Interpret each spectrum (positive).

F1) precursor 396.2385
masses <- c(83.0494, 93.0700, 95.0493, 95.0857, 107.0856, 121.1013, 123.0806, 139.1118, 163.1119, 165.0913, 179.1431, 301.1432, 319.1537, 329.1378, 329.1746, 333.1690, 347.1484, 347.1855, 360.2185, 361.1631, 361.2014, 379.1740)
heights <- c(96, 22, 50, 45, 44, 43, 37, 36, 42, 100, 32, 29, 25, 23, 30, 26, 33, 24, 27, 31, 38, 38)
assignment <- c("C5H7O+", "C7H9+", "C6H7O+", "C7H11+", "C8H11+", "C9H13+", "C8H11O+", "C9H15O+", "C11H15O+", "C10H13O2+", "C12H19O+", "C18H21O4+", "C18H23O5+", NA, "C20H25O4+", NA, NA, "C20H27O5+", NA, NA, "C21H29O5+", NA)
What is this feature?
The ion is C21H34NO6+. Retention 8.1 min.

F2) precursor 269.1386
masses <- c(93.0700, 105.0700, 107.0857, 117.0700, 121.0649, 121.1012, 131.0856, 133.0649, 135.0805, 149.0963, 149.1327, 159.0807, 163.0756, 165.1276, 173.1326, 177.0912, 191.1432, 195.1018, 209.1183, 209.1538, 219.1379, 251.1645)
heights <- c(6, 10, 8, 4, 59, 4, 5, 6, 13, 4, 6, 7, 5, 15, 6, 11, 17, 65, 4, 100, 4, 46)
assignment <- c("C7H9+", "C8H9+", "C8H11+", "C9H9+", "C8H9O+", "C9H13+", "C10H11+", "C9H9O+", "C9H11O+", "C10H13O+", "C11H17+", "C11H11O+", "C10H11O2+", "C11H17O+", "C13H17+", "C11H13O2+", "C13H19O+", "C11H15O3+", "C12H17O3+", NA, NA, NA)
Which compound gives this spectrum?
Ion C14H21O5+, likely [M+H]+ of C14H20O5; structure open. Retention 8.1 min.

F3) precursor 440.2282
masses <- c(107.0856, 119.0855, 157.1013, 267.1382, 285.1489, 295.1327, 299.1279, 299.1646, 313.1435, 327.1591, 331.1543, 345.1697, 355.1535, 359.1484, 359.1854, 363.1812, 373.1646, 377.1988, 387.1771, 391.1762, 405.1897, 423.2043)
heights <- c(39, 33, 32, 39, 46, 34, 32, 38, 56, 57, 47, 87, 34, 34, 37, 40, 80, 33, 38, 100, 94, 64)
assignment <- c("C8H11+", "C9H11+", "C12H13+", NA, NA, "C19H19O3+", NA, "C19H23O3+", "C19H21O4+", "C20H23O4+", "C19H23O5+", "C20H25O5+", "C21H23O5+", "C20H23O6+", "C21H27O5+", "C20H27O6+", "C21H25O6+", NA, NA, "C21H27O7+", NA, NA)
Which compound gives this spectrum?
Ion C22H34NO8+, likely [M+NH4]+ of C22H30O8; structure open. Retention 8.1 min.

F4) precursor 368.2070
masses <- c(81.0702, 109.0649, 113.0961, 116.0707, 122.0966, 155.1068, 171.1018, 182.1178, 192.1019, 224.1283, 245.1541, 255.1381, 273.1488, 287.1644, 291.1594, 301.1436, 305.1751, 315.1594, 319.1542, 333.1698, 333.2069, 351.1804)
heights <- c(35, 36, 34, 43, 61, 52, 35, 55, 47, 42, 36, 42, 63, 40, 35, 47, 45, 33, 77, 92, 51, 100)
assignment <- c("C6H9+", "C7H9O+", "C7H13O+", NA, NA, "C9H15O2+", "C9H15O3+", "C10H16NO2+", "C11H14NO2+", "C12H18NO3+", "C16H21O2+", "C17H19O2+", "C17H21O3+", "C18H23O3+", "C17H23O4+", "C18H21O4+", "C18H25O4+", "C19H23O4+", "C18H23O5+", "C19H25O5+", NA, "C19H27O6+")
Annotation?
The ion is C19H30NO6+. Retention 8.1 min.

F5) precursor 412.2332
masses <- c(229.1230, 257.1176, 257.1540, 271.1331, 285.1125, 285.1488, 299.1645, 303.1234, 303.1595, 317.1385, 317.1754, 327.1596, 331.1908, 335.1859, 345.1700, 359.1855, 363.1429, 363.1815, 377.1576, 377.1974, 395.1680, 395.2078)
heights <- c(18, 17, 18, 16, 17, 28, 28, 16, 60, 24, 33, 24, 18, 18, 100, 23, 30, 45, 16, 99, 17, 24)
assignment <- c(NA, NA, NA, NA, NA, "C18H21O3+", "C19H23O3+", NA, "C18H23O4+", "C18H21O5+", "C19H25O4+", "C20H23O4+", "C20H27O4+", "C19H27O5+", "C20H25O5+", "C21H27O5+", NA, "C20H27O6+", NA, "C21H29O6+", NA, "C21H31O7+")
Identity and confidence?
Ion C21H34NO7+, likely [M+NH4]+ of C21H30O7; structure open. Retention 8.2 min.

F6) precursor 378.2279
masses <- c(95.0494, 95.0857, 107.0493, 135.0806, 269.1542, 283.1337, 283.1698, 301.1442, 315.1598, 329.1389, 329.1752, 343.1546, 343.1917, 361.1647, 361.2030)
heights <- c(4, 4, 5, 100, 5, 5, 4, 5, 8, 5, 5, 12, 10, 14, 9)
assignment <- c("C6H7O+", "C7H11+", "C7H7O+", "C9H11O+", "C18H21O2+", "C18H19O3+", "C19H23O2+", "C18H21O4+", "C19H23O4+", NA, "C20H25O4+", NA, "C21H27O4+", NA, NA)
What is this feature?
Ion C21H32NO5+, likely [M+NH4]+ of C21H28O5; structure open. Retention 8.2 min.

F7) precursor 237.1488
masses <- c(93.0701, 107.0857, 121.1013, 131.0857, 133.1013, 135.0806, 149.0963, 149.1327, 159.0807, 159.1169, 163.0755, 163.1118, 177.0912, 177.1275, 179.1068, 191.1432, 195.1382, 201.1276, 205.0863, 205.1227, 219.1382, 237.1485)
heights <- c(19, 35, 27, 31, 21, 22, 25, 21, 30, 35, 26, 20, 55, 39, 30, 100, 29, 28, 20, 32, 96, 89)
assignment <- c("C7H9+", "C8H11+", "C9H13+", "C10H11+", "C10H13+", "C9H11O+", "C10H13O+", "C11H17+", "C11H11O+", "C12H15+", "C10H11O2+", "C11H15O+", "C11H13O2+", "C12H17O+", "C11H15O2+", "C13H19O+", "C12H19O2+", "C14H17O+", NA, "C13H17O2+", "C14H19O2+", "precursor")
Which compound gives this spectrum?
Ion C14H21O3+, likely [M+H]+ of C14H20O3; structure open. Retention 8.2 min.
Ranked candidates for C14H20O3 [M+H]+: CC(=O)C=C(C)C12OOC(C=C1C)CC2(C)C (0.18) | foedanolide, CCCCC1C(=O)C(C)=C(C)C12CCC(=O)O2 (0.04) | not listed (0.78)

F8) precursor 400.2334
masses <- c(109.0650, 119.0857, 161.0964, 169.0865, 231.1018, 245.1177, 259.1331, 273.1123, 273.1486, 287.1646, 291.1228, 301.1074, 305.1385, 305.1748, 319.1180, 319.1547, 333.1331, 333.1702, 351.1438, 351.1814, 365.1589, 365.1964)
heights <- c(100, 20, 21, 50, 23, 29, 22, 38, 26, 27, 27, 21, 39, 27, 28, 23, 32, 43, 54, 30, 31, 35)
assignment <- c("C7H9O+", "C9H11+", "C11H13O+", "C9H13O3+", NA, NA, NA, NA, "C17H21O3+", "C18H23O3+", NA, NA, "C17H21O5+", "C18H25O4+", NA, "C18H23O5+", NA, "C19H25O5+", NA, "C19H27O6+", NA, "C20H29O6+")
Best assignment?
Ion C20H34NO7+, likely [M+NH4]+ of C20H30O7; structure open. Retention 8.2 min.

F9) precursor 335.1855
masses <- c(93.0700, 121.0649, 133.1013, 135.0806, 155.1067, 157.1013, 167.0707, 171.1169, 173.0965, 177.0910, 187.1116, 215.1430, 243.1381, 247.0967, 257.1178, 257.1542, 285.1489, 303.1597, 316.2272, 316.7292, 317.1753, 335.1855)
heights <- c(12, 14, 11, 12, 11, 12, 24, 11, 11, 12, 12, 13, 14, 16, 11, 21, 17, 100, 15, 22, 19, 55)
assignment <- c("C7H9+", "C8H9O+", "C10H13+", "C9H11O+", "C9H15O2+", "C12H13+", "C9H11O3+", "C13H15+", "C12H13O+", "C11H13O2+", "C13H15O+", "C15H19O+", "C16H19O2+", "C14H15O4+", "C16H17O3+", "C17H21O2+", "C18H21O3+", "C18H23O4+", NA, NA, "C19H25O4+", "precursor")
What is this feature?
The ion is C19H27O5+. Retention 8.2 min.

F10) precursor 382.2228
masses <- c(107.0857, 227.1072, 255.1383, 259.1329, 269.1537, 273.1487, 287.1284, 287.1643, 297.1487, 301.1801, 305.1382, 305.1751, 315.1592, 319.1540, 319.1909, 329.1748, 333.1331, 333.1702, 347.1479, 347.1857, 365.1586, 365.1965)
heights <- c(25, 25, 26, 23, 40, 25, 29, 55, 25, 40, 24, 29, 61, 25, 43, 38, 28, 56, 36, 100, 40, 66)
assignment <- c("C8H11+", NA, "C17H19O2+", NA, "C18H21O2+", "C17H21O3+", "C17H19O4+", "C18H23O3+", "C19H21O3+", "C19H25O3+", "C17H21O5+", "C18H25O4+", "C19H23O4+", "C18H23O5+", "C19H27O4+", "C20H25O4+", NA, "C19H25O5+", NA, "C20H27O5+", NA, "C20H29O6+")
What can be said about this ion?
Ion C20H32NO6+, likely [M+NH4]+ of C20H28O6; structure open. Retention 8.2 min.

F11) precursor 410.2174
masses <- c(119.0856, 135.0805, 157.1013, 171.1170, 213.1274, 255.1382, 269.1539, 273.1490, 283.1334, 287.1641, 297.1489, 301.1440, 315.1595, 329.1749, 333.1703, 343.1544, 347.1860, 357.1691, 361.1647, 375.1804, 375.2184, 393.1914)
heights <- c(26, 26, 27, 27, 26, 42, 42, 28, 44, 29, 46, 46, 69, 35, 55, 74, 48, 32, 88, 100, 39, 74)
assignment <- c("C9H11+", "C9H11O+", "C12H13+", "C13H15+", "C15H17O+", NA, "C18H21O2+", "C17H21O3+", "C18H19O3+", "C18H23O3+", "C19H21O3+", "C18H21O4+", "C19H23O4+", "C20H25O4+", "C19H25O5+", "C20H23O5+", "C20H27O5+", "C21H25O5+", "C20H25O6+", "C21H27O6+", NA, "C21H29O7+")
Identity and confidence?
Ion C21H32NO7+, likely [M+NH4]+ of C21H28O7; structure open. Retention 8.2 min.

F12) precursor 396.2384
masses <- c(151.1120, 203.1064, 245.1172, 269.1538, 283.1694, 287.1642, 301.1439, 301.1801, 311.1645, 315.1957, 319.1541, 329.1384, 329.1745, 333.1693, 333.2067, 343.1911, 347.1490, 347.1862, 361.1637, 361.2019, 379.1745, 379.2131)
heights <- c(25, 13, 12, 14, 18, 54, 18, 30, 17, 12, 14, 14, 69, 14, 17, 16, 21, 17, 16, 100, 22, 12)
assignment <- c("C10H15O+", "C13H15O2+", NA, "C18H21O2+", "C19H23O2+", "C18H23O3+", "C18H21O4+", "C19H25O3+", "C20H23O3+", "C20H27O3+", "C18H23O5+", NA, "C20H25O4+", "C19H25O5+", "C20H29O4+", "C21H27O4+", NA, "C20H27O5+", NA, "C21H29O5+", NA, NA)
Identity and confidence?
Ion C21H34NO6+, likely [M+NH4]+ of C21H30O6; structure open. Retention 8.2 min.

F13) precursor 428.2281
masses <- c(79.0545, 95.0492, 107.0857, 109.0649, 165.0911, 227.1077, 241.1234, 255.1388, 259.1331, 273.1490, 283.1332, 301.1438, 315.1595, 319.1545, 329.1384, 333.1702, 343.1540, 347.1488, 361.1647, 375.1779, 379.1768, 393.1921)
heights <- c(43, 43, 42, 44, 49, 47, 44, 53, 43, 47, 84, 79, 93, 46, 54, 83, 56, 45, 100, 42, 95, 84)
assignment <- c("C6H7+", "C6H7O+", "C8H11+", "C7H9O+", "C10H13O2+", "C15H15O2+", NA, NA, NA, NA, "C18H19O3+", "C18H21O4+", "C19H23O4+", "C18H23O5+", "C19H21O5+", "C19H25O5+", "C20H23O5+", "C19H23O6+", "C20H25O6+", NA, NA, "C21H29O7+")
What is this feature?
Ion C21H34NO8+, likely [M+NH4]+ of C21H30O8; structure open. Retention 8.3 min.

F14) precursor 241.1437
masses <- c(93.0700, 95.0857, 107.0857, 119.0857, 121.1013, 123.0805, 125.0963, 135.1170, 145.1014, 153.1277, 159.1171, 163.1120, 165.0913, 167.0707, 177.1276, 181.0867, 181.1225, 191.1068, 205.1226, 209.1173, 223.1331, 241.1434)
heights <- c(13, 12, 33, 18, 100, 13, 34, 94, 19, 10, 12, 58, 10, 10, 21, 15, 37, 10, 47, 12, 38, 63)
assignment <- c("C7H9+", "C7H11+", "C8H11+", "C9H11+", "C9H13+", "C8H11O+", "C8H13O+", "C10H15+", "C11H13+", "C10H17O+", "C12H15+", "C11H15O+", "C10H13O2+", "C9H11O3+", "C12H17O+", "C10H13O3+", "C11H17O2+", "C12H15O2+", "C13H17O2+", "C12H17O3+", "C13H19O3+", "precursor")
Best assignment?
Ion C13H21O4+, likely [M+H]+ of C13H20O4; structure open. Retention 8.3 min.

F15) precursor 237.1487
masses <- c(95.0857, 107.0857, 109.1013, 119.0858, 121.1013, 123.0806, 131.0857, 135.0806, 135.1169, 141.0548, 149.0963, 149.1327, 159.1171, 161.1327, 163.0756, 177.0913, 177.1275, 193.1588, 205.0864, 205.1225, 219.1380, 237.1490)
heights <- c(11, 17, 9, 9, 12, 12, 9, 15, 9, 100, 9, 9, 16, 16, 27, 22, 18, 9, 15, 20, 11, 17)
assignment <- c("C7H11+", "C8H11+", "C8H13+", "C9H11+", "C9H13+", "C8H11O+", "C10H11+", "C9H11O+", "C10H15+", "C7H9O3+", "C10H13O+", "C11H17+", "C12H15+", "C12H17+", "C10H11O2+", "C11H13O2+", "C12H17O+", "C13H21O+", NA, "C13H17O2+", "C14H19O2+", "precursor")
Annotation?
The ion is C14H21O3+. Retention 8.3 min.

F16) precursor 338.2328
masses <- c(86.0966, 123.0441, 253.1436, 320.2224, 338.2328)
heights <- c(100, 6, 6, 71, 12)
assignment <- c("C5H12N+", "C7H7O2+", "C14H21O4+", "C19H30NO3+", "precursor")
Identity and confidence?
Ion C19H32NO4+, likely [M+H]+ of C19H31NO4; structure open. Retention 8.3 min.

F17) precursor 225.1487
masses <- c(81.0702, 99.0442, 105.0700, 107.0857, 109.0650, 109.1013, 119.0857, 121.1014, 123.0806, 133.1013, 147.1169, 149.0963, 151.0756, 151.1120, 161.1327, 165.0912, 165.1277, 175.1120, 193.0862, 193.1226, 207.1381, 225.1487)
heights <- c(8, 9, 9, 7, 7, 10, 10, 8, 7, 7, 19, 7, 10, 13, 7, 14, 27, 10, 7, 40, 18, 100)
assignment <- c("C6H9+", "C5H7O2+", "C8H9+", "C8H11+", "C7H9O+", "C8H13+", "C9H11+", "C9H13+", "C8H11O+", "C10H13+", "C11H15+", "C10H13O+", "C9H11O2+", "C10H15O+", "C12H17+", "C10H13O2+", "C11H17O+", "C12H15O+", NA, "C12H17O2+", "C13H19O2+", "precursor")
What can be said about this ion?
The ion is C13H21O3+. Retention 8.3 min.

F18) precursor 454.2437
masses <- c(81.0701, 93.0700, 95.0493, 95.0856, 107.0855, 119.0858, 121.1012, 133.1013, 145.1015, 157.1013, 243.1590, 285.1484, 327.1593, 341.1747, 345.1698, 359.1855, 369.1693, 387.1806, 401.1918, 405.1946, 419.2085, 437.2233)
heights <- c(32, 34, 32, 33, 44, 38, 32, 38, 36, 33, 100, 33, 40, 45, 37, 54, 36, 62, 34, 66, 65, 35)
assignment <- c("C6H9+", "C7H9+", "C6H7O+", "C7H11+", "C8H11+", "C9H11+", "C9H13+", "C10H13+", "C11H13+", "C12H13+", "C13H23O4+", NA, "C20H23O4+", "C21H25O4+", "C20H25O5+", "C21H27O5+", "C22H25O5+", "C22H27O6+", NA, NA, NA, NA)
What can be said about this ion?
Ion C23H36NO8+, likely [M+NH4]+ of C23H32O8; structure open. Retention 8.3 min.

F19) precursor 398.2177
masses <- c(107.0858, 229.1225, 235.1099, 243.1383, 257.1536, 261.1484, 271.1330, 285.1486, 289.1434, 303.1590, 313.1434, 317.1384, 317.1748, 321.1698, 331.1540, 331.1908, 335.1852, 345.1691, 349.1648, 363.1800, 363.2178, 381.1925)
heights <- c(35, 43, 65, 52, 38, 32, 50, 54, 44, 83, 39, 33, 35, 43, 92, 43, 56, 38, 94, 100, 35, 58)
assignment <- c("C8H11+", NA, NA, NA, "C17H21O2+", "C16H21O3+", "C17H19O3+", "C18H21O3+", "C17H21O4+", "C18H23O4+", "C19H21O4+", "C18H21O5+", "C19H25O4+", "C18H25O5+", "C19H23O5+", NA, "C19H27O5+", "C20H25O5+", "C19H25O6+", "C20H27O6+", NA, NA)
Which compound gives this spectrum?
Ion C20H32NO7+, likely [M+NH4]+ of C20H28O7; structure open. Retention 8.4 min.

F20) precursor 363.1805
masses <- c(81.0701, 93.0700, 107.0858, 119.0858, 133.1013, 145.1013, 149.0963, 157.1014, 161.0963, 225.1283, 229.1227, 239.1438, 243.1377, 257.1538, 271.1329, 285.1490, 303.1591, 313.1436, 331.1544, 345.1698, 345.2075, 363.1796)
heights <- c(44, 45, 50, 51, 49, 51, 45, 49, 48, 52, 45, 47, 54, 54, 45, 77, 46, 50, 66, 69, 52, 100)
assignment <- c("C6H9+", "C7H9+", "C8H11+", "C9H11+", "C10H13+", "C11H13+", "C10H13O+", "C12H13+", "C11H13O+", "C16H17O+", "C15H17O2+", "C17H19O+", "C16H19O2+", "C17H21O2+", "C17H19O3+", "C18H21O3+", "C18H23O4+", "C19H21O4+", "C19H23O5+", "C20H25O5+", NA, "precursor")
Best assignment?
The ion is C20H27O6+. Retention 8.4 min.

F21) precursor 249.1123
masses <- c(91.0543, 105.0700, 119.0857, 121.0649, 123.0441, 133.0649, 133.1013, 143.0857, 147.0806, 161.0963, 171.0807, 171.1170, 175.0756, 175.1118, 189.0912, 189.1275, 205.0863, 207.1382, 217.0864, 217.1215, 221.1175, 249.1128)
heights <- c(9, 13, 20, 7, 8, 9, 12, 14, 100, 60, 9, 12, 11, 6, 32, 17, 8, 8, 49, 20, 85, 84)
assignment <- c("C7H7+", "C8H9+", "C9H11+", "C8H9O+", "C7H7O2+", "C9H9O+", "C10H13+", "C11H11+", "C10H11O+", "C11H13O+", "C12H11O+", "C13H15+", "C11H11O2+", "C12H15O+", "C12H13O2+", NA, "C12H13O3+", NA, "C13H13O3+", NA, "C13H17O3+", "precursor")
What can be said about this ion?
The ion is C14H17O4+. Retention 8.4 min.

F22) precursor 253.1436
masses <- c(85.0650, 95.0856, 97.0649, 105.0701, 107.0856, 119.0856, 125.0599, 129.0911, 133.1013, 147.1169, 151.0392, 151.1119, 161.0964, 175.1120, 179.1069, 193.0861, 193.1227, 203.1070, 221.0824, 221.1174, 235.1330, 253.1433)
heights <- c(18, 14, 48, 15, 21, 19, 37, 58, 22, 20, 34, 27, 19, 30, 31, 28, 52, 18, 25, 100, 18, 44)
assignment <- c("C5H9O+", "C7H11+", "C6H9O+", "C8H9+", "C8H11+", "C9H11+", "C7H9O2+", "C7H13O2+", "C10H13+", "C11H15+", "C8H7O3+", "C10H15O+", "C11H13O+", "C12H15O+", "C11H15O2+", "C11H13O3+", "C12H17O2+", "C13H15O2+", NA, "C13H17O3+", "C14H19O3+", "precursor")
Annotation?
The ion is C14H21O4+. Retention 8.4 min.

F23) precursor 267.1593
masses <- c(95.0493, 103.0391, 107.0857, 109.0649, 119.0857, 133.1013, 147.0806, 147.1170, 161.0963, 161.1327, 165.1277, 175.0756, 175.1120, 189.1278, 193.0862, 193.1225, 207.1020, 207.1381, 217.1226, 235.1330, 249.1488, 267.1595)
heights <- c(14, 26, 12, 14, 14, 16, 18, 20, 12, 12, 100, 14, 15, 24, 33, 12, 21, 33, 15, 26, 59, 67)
assignment <- c("C6H7O+", "C4H7O3+", "C8H11+", "C7H9O+", "C9H11+", "C10H13+", "C10H11O+", "C11H15+", "C11H13O+", "C12H17+", "C11H17O+", NA, "C12H15O+", "C13H17O+", "C11H13O3+", "C12H17O2+", "C12H15O3+", "C13H19O2+", "C14H17O2+", "C14H19O3+", "C15H21O3+", "precursor")
What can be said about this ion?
The ion is C15H23O4+. Retention 8.5 min.

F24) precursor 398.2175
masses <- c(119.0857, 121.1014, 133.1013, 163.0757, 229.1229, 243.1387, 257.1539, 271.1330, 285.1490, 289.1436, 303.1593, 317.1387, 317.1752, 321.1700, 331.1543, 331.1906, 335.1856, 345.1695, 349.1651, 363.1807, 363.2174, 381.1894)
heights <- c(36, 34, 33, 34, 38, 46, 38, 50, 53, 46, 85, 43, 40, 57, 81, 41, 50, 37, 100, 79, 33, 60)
assignment <- c("C9H11+", "C9H13+", "C10H13+", "C10H11O2+", NA, NA, "C17H21O2+", "C17H19O3+", "C18H21O3+", "C17H21O4+", "C18H23O4+", "C18H21O5+", "C19H25O4+", "C18H25O5+", "C19H23O5+", NA, "C19H27O5+", "C20H25O5+", "C19H25O6+", "C20H27O6+", NA, NA)
Identity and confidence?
Ion C20H32NO7+, likely [M+NH4]+ of C20H28O7; structure open. Retention 8.5 min.

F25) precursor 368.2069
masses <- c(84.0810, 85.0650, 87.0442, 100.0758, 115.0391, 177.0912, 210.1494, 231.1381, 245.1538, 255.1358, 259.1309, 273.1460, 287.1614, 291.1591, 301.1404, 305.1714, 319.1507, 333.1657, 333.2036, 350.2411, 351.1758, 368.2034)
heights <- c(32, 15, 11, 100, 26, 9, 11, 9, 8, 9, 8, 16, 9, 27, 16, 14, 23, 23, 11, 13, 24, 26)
assignment <- c(NA, "C5H9O+", "C4H7O2+", NA, "C5H7O3+", "C11H13O2+", "C12H20NO2+", "C15H19O2+", "C16H21O2+", NA, NA, NA, NA, "C17H23O4+", NA, NA, NA, NA, NA, NA, NA, "precursor")
Annotation?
The ion is C19H30NO6+. Retention 8.5 min.

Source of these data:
Source given for the study: Ocean Environmental Samples
Mass spectrometer: Q Exactive
Study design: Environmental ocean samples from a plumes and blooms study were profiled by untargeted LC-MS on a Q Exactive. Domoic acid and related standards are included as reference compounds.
Method: Q Exactive LC-MS
Title: 220420 PlumesBlooms EnvMetabOrbi
Tags: Ocean
MassIVE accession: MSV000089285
